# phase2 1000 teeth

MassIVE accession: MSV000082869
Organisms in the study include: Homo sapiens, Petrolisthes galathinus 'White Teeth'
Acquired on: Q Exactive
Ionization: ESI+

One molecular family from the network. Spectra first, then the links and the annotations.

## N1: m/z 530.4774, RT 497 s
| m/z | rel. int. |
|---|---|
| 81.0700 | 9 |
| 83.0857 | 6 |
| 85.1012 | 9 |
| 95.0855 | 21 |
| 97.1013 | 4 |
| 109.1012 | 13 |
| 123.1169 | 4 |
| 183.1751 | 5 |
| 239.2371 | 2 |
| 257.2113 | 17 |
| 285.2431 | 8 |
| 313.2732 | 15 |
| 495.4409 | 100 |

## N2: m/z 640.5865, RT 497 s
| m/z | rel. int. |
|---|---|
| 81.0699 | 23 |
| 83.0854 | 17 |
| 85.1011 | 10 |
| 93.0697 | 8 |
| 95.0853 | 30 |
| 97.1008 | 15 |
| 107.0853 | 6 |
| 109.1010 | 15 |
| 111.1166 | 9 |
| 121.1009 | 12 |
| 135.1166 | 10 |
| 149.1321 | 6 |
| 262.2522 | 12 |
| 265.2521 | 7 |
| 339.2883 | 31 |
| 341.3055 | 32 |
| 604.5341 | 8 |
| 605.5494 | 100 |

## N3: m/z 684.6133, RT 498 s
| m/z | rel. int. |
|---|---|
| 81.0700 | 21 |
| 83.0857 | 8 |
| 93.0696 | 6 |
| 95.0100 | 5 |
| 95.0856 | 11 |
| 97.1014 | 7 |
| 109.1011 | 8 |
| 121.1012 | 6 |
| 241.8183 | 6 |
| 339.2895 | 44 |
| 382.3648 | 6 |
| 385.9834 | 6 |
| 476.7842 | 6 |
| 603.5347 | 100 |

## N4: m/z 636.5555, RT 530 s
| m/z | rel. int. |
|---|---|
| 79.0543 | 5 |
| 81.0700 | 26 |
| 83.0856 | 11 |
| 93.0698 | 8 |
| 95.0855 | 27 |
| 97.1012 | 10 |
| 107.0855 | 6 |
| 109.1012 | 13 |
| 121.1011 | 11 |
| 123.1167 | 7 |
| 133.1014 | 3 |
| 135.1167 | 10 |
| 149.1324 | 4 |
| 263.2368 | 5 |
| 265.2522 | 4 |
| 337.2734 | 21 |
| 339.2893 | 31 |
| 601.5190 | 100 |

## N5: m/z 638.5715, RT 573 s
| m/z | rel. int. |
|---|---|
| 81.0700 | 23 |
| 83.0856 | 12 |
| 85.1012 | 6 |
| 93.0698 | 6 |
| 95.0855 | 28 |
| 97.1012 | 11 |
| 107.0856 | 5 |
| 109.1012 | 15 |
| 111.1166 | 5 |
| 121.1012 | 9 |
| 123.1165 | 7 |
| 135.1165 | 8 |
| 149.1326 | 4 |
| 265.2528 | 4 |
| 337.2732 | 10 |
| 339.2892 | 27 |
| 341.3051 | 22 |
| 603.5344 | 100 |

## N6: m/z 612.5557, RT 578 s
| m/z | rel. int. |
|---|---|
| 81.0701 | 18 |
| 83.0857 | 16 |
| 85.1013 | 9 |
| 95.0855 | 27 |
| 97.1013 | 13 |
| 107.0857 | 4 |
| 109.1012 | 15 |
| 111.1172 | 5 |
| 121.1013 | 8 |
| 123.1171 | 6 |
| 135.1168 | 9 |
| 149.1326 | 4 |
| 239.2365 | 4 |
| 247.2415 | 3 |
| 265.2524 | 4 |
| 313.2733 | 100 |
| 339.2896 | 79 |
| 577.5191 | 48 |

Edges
N2 = N6 +C2H4 (28.0308)
N6 = N1 +C6H10 (82.0782)
N2 = N5 +H2 (2.0150)
N2 = N4 +H4 (4.0309)
N3 = N5 +C2H6O (46.0419)

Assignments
N6: [M+NH4]+ of DG 16:0_18:1, C37H70O5 (rule-based lipid annotation).
N2: DG 18:0_18:1, C39H74O5, [M+NH4]+; diacylglycerol by its class-specific fragments. Double-bond positions are not determined.
N1: Best ion formula, uncertain: C31H64NO5+.
N5: Lipid: DG 36:2 (C39H72O5, [M+NH4]+).
N4: diacylglycerol; DG 18:1_18:2; C39H70O5; [M+NH4]+. Chain lengths come from the fragments; sn-positions and double-bond positions are open.
N3: Best ion formula, uncertain: C41H82NO6+. Confidence 0.75.
